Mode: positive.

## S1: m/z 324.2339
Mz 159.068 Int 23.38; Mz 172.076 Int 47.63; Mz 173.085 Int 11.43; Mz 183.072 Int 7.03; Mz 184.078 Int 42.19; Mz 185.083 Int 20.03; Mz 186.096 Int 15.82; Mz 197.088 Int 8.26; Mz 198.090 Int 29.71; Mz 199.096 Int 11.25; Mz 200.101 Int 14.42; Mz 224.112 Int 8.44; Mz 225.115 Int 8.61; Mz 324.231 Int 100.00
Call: The ion is C22H30NO+. (p = 1.00). Observed at 5.2 min.

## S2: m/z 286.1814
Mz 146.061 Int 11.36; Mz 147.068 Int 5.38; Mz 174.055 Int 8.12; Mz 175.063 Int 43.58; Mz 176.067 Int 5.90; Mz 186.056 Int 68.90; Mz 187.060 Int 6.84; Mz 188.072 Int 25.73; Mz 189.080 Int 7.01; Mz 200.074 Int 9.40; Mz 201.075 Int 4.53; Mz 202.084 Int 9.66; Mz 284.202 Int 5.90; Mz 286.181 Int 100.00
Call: Likely formula C18H23NO2 ([M+H]+, ion C18H24NO2+). (p = 0.94). Observed at 5.4 min.
Structure candidates for C18H23NO2 [M+H]+, most likely first: 1-hydroxy-2-(non-1-en-1-yl)quinolin-4-one, CCCCCCCC=Cc1cc(=O)c2ccccc2n1O 0.30; CCCCCCCC=Cc1[nH]c2ccccc2c(=O)c1O (in silico) 0.12; something else 0.58

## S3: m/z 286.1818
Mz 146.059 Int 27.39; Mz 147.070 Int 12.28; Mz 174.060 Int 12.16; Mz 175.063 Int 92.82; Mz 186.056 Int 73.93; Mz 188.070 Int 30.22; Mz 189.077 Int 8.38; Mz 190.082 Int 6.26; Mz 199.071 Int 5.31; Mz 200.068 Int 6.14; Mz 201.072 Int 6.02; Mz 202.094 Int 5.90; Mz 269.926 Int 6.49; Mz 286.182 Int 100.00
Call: Likely formula C18H23NO2 ([M+H]+, ion C18H24NO2+). (p = 0.93). Observed at 5.4 min.
Structure candidates for C18H23NO2 [M+H]+, most likely first: 1-hydroxy-2-(non-1-en-1-yl)quinolin-4-one, CCCCCCCC=Cc1cc(=O)c2ccccc2n1O 0.30; CCCCCCCC=Cc1[nH]c2ccccc2c(=O)c1O (in silico) 0.12; something else 0.58

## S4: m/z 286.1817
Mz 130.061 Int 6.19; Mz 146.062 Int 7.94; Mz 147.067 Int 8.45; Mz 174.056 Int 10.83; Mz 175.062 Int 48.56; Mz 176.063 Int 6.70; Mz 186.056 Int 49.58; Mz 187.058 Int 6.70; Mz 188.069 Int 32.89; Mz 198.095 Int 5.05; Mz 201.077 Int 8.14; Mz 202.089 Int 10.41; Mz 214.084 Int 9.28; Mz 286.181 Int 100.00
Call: Fragment formulas: 214.084 C13H12NO2+, 188.069 C11H10NO2+, 186.056 C11H8NO2+, 174.056 C10H8NO2+. Likely formula C18H23NO2 ([M+H]+, ion C18H24NO2+). (p = 0.93). Observed at 5.6 min.
Structure candidates for C18H23NO2 [M+H]+, most likely first: 1-hydroxy-2-(non-1-en-1-yl)quinolin-4-one, CCCCCCCC=Cc1cc(=O)c2ccccc2n1O 0.30; CCCCCCCC=Cc1[nH]c2ccccc2c(=O)c1O (in silico) 0.12; something else 0.58

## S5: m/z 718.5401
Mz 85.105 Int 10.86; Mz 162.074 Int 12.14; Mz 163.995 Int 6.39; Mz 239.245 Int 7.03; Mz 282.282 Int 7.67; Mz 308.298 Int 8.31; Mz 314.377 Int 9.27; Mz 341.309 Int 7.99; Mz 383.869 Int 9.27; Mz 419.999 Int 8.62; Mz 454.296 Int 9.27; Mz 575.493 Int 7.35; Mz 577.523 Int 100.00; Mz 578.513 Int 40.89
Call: Likely formula C39H76NO8P ([M+H]+, ion C39H77NO8P+). (p = 0.98). Observed at 5.9 min.

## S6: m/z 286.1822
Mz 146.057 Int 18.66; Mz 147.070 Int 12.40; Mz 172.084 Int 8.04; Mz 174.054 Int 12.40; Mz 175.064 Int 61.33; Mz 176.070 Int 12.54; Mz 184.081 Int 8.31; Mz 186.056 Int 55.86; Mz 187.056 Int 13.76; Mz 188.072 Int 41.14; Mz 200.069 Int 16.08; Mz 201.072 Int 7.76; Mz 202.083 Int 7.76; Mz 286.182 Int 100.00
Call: Peaks explained: 200.069 C12H10NO2+, 188.072 C11H10NO2+, 186.056 C11H8NO2+, 174.054 C10H8NO2+. Likely formula C18H23NO2 ([M+H]+, ion C18H24NO2+). (p = 0.92). Observed at 5.9 min.
Structure candidates for C18H23NO2 [M+H]+, most likely first: 1-hydroxy-2-(non-1-en-1-yl)quinolin-4-one, CCCCCCCC=Cc1cc(=O)c2ccccc2n1O 0.30; CCCCCCCC=Cc1[nH]c2ccccc2c(=O)c1O (in silico) 0.12; something else 0.58

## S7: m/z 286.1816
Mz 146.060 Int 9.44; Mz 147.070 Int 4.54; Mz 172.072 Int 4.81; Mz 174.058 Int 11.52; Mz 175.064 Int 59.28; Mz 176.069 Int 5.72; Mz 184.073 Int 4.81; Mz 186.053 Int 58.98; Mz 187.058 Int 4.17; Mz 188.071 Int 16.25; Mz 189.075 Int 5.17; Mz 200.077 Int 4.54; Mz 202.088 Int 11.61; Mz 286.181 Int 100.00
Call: Fragments: 202.088 C12H12NO2+, 188.071 C11H10NO2+, 186.053 C11H8NO2+, 146.060 C9H8NO+. Likely formula C18H23NO2 ([M+H]+, ion C18H24NO2+). Class: Quinolines and derivatives. (p = 0.95). Observed at 6.0 min.
Structure candidates for C18H23NO2 [M+H]+, most likely first: 1-hydroxy-2-(non-1-en-1-yl)quinolin-4-one, CCCCCCCC=Cc1cc(=O)c2ccccc2n1O 0.30; CCCCCCCC=Cc1[nH]c2ccccc2c(=O)c1O (in silico) 0.12; something else 0.58

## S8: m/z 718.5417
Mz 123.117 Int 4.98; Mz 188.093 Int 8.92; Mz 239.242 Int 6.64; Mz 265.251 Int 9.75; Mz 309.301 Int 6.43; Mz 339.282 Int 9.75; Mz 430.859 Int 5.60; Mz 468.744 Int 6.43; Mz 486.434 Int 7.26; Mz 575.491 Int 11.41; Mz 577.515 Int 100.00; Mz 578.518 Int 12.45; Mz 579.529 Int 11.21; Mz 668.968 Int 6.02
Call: The ion is C39H77NO8P+. (p = 0.98). Observed at 6.0 min.

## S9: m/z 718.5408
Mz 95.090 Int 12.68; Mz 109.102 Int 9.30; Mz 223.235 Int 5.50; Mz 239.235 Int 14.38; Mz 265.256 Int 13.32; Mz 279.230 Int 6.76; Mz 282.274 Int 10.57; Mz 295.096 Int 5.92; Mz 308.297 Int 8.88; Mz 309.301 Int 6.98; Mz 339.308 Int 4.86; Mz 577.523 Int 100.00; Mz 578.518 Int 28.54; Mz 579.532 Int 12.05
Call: Likely formula C39H76NO8P ([M+H]+, ion C39H77NO8P+). (p = 0.93). Observed at 6.3 min.

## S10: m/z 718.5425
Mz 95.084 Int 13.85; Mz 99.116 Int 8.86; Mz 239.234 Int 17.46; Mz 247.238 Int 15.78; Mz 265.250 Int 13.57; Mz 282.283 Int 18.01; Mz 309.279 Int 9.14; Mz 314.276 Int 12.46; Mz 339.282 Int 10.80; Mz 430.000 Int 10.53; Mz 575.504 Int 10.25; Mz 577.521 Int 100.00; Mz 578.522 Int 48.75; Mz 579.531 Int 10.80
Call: Assigned ions: 577.521 C37H69O4+, 239.234 C16H31O+. Likely formula C39H76NO8P ([M+H]+, ion C39H77NO8P+). (p = 0.96). Observed at 6.4 min.

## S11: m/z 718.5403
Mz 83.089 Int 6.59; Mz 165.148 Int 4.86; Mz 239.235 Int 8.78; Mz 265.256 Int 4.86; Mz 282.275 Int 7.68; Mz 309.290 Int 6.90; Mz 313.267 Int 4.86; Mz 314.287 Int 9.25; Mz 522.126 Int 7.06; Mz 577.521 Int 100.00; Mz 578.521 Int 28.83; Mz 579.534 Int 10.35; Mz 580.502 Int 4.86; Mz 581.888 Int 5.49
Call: The ion is C39H77NO8P+. (p = 1.00). Observed at 6.4 min.

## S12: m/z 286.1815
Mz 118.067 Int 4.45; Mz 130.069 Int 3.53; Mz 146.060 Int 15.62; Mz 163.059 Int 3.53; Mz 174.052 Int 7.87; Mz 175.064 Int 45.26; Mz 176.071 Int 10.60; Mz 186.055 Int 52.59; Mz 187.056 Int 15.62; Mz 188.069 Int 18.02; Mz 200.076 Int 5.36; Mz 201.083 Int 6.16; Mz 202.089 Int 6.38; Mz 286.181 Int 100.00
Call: Assigned ions: 188.069 C11H10NO2+, 186.055 C11H8NO2+, 146.060 C9H8NO+. Likely formula C18H23NO2 ([M+H]+, ion C18H24NO2+). (p = 0.94). Observed at 6.5 min.
Structure candidates for C18H23NO2 [M+H]+, most likely first: 1-hydroxy-2-(non-1-en-1-yl)quinolin-4-one, CCCCCCCC=Cc1cc(=O)c2ccccc2n1O 0.30; CCCCCCCC=Cc1[nH]c2ccccc2c(=O)c1O (in silico) 0.12; something else 0.58

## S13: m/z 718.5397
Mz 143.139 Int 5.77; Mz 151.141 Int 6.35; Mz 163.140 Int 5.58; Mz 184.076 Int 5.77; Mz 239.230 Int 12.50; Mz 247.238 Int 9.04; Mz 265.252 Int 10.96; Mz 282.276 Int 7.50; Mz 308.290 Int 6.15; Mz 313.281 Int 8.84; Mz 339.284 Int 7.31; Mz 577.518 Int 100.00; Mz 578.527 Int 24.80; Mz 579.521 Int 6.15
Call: Peaks explained: 578.527 C33H73NO4P+, 282.276 C18H36NO+, 265.252 C18H33O+. The ion is C39H77NO8P+. Class: Glycerophospholipids. (p = 1.00). Observed at 6.6 min.

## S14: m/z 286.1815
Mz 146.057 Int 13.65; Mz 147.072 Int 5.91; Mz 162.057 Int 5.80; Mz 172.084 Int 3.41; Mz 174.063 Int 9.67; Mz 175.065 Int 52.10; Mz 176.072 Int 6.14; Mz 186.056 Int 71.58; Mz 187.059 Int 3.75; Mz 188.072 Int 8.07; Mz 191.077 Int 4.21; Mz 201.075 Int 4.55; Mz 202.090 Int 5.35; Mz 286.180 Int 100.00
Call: Peaks explained: 188.072 C11H10NO2+, 186.056 C11H8NO2+. Likely formula C18H23NO2 ([M+H]+, ion C18H24NO2+). (p = 0.93). Observed at 6.6 min.
Structure candidates for C18H23NO2 [M+H]+, most likely first: 1-hydroxy-2-(non-1-en-1-yl)quinolin-4-one, CCCCCCCC=Cc1cc(=O)c2ccccc2n1O 0.30; CCCCCCCC=Cc1[nH]c2ccccc2c(=O)c1O (in silico) 0.12; something else 0.58

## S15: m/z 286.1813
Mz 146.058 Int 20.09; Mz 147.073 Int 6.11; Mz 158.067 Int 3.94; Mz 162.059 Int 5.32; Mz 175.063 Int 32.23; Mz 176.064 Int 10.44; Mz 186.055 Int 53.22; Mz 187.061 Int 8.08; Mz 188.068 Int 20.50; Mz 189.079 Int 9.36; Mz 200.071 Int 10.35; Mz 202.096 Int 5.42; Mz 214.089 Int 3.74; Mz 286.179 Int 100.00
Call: Likely formula C18H23NO2 ([M+H]+, ion C18H24NO2+). Class: Quinolines and derivatives. (p = 0.92). Observed at 6.7 min.
Structure candidates for C18H23NO2 [M+H]+, most likely first: 1-hydroxy-2-(non-1-en-1-yl)quinolin-4-one, CCCCCCCC=Cc1cc(=O)c2ccccc2n1O 0.30; CCCCCCCC=Cc1[nH]c2ccccc2c(=O)c1O (in silico) 0.12; something else 0.58

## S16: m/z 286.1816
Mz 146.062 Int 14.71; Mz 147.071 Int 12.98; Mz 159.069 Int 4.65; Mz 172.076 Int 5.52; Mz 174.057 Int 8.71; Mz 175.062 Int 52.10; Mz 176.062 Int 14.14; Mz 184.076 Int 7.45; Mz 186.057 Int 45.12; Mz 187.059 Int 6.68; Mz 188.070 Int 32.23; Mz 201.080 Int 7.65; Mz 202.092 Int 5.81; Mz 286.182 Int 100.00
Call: Likely formula C18H23NO2 ([M+H]+, ion C18H24NO2+). Class: Quinolines and derivatives. (p = 0.92). Observed at 6.8 min.
Structure candidates for C18H23NO2 [M+H]+, most likely first: 1-hydroxy-2-(non-1-en-1-yl)quinolin-4-one, CCCCCCCC=Cc1cc(=O)c2ccccc2n1O 0.30; CCCCCCCC=Cc1[nH]c2ccccc2c(=O)c1O (in silico) 0.12; something else 0.58

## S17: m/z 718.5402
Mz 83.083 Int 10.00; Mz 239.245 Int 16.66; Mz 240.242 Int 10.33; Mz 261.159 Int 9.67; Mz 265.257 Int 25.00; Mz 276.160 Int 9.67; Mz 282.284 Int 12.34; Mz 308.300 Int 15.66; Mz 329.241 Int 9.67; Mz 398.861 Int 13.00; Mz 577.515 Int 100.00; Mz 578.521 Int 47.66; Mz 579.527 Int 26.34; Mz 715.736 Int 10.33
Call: Assigned ions: 276.160 C16H22NO3+, 261.159 C13H26O3P+. The ion is C39H77NO8P+. (p = 0.99). Observed at 7.0 min.

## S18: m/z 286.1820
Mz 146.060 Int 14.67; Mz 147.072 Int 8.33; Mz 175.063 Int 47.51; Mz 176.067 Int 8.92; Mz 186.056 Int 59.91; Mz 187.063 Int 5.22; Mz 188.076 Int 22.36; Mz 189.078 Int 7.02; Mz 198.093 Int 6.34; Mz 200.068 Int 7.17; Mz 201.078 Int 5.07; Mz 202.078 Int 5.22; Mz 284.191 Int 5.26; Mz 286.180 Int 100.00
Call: Likely formula C18H23NO2 ([M+H]+, ion C18H24NO2+). (p = 0.93). Observed at 7.2 min.
Structure candidates for C18H23NO2 [M+H]+, most likely first: 1-hydroxy-2-(non-1-en-1-yl)quinolin-4-one, CCCCCCCC=Cc1cc(=O)c2ccccc2n1O 0.30; CCCCCCCC=Cc1[nH]c2ccccc2c(=O)c1O (in silico) 0.12; something else 0.58

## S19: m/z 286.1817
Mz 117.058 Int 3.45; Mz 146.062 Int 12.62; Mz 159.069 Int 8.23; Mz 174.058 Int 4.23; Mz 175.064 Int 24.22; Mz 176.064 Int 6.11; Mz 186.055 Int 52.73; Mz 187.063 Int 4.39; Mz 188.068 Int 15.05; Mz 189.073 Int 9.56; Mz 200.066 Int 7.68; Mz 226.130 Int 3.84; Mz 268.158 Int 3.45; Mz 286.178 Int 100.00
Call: Likely formula C18H23NO2 ([M+H]+, ion C18H24NO2+). (p = 0.92). Observed at 7.4 min.
Structure candidates for C18H23NO2 [M+H]+, most likely first: 1-hydroxy-2-(non-1-en-1-yl)quinolin-4-one, CCCCCCCC=Cc1cc(=O)c2ccccc2n1O 0.30; CCCCCCCC=Cc1[nH]c2ccccc2c(=O)c1O (in silico) 0.12; something else 0.58

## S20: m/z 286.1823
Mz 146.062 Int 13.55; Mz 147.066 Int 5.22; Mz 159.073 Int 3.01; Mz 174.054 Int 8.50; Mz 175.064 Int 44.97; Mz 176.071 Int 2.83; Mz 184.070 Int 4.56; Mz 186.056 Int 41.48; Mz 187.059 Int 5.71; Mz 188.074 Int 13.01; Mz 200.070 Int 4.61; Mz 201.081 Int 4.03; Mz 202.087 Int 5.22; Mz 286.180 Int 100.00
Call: Likely formula C18H23NO2 ([M+H]+, ion C18H24NO2+). (p = 0.94). Observed at 7.7 min.
Structure candidates for C18H23NO2 [M+H]+, most likely first: 1-hydroxy-2-(non-1-en-1-yl)quinolin-4-one, CCCCCCCC=Cc1cc(=O)c2ccccc2n1O 0.30; CCCCCCCC=Cc1[nH]c2ccccc2c(=O)c1O (in silico) 0.12; something else 0.58

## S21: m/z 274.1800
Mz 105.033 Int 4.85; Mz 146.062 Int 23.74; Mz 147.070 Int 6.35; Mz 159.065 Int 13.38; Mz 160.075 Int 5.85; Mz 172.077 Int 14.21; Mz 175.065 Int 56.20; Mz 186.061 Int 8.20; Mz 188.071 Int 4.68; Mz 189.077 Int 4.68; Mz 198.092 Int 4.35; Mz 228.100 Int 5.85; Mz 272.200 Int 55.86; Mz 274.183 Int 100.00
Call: Assigned ions: 172.077 C11H10NO+, 160.075 C10H10NO+, 146.062 C9H8NO+. Likely formula C17H23NO2 ([M+H]+, ion C17H24NO2+). (p = 0.95). Observed at 7.8 min.
Structure candidates for C17H23NO2 [M+H]+, most likely first: 1-hydroxy-2-octylquinolin-4-one, CCCCCCCCc1cc(=O)c2ccccc2n1O 0.10; 2-heptyl-1-methoxy-4(1H)-quinolinone, CCCCCCCc1cc(=O)c2ccccc2n1OC 0.07; 4-hydroxy-3-octyl-1H-quinolin-2-one, CCCCCCCCc1c(O)c2ccccc2[nH]c1=O 0.03; 3-hydroxy-2-octyl-1H-quinolin-4-one, CCCCCCCCc1nc2ccccc2c(O)c1O (in silico) 0.03; CCCCCCCc1[nH]c2ccccc2c(=O)c1OC (in silico) 0.03; something else 0.74

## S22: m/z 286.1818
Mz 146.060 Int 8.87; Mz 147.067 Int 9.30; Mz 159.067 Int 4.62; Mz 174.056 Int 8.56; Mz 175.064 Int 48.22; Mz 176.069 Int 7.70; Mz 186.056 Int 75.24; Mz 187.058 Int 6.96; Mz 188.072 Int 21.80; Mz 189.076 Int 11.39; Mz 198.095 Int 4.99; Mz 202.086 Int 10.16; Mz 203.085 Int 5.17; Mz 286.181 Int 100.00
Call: Likely formula C18H23NO2 ([M+H]+, ion C18H24NO2+). (p = 0.94). Observed at 8.0 min.
Structure candidates for C18H23NO2 [M+H]+, most likely first: 1-hydroxy-2-(non-1-en-1-yl)quinolin-4-one, CCCCCCCC=Cc1cc(=O)c2ccccc2n1O 0.30; CCCCCCCC=Cc1[nH]c2ccccc2c(=O)c1O (in silico) 0.12; something else 0.58

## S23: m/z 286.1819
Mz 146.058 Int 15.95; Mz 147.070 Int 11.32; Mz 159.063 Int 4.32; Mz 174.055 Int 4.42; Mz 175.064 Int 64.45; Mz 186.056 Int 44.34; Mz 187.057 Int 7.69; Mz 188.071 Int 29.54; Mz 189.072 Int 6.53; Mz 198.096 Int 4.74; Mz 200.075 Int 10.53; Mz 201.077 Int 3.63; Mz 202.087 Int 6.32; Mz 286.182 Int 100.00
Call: Likely formula C18H23NO2 ([M+H]+, ion C18H24NO2+). (p = 0.94). Observed at 8.2 min.
Structure candidates for C18H23NO2 [M+H]+, most likely first: 1-hydroxy-2-(non-1-en-1-yl)quinolin-4-one, CCCCCCCC=Cc1cc(=O)c2ccccc2n1O 0.30; CCCCCCCC=Cc1[nH]c2ccccc2c(=O)c1O (in silico) 0.12; something else 0.58

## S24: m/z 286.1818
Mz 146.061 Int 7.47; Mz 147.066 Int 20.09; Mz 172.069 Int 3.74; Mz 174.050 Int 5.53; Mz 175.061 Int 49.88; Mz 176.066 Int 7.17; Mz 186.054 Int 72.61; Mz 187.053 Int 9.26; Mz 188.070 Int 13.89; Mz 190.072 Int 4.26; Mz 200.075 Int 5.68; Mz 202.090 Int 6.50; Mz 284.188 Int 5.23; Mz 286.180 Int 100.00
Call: Fragments: 188.070 C11H10NO2+, 186.054 C11H8NO2+, 146.061 C9H8NO+. Likely formula C18H23NO2 ([M+H]+, ion C18H24NO2+). (p = 0.93). Observed at 8.4 min.
Structure candidates for C18H23NO2 [M+H]+, most likely first: 1-hydroxy-2-(non-1-en-1-yl)quinolin-4-one, CCCCCCCC=Cc1cc(=O)c2ccccc2n1O 0.30; CCCCCCCC=Cc1[nH]c2ccccc2c(=O)c1O (in silico) 0.12; something else 0.58

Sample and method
Organism: Pseudomonas aeruginosa
Acquired on: microTOF LC
Preparation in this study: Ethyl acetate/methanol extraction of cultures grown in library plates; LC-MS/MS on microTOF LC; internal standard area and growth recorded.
Strain: PA14
Extract: ethyl acetate/methanol
Genotype: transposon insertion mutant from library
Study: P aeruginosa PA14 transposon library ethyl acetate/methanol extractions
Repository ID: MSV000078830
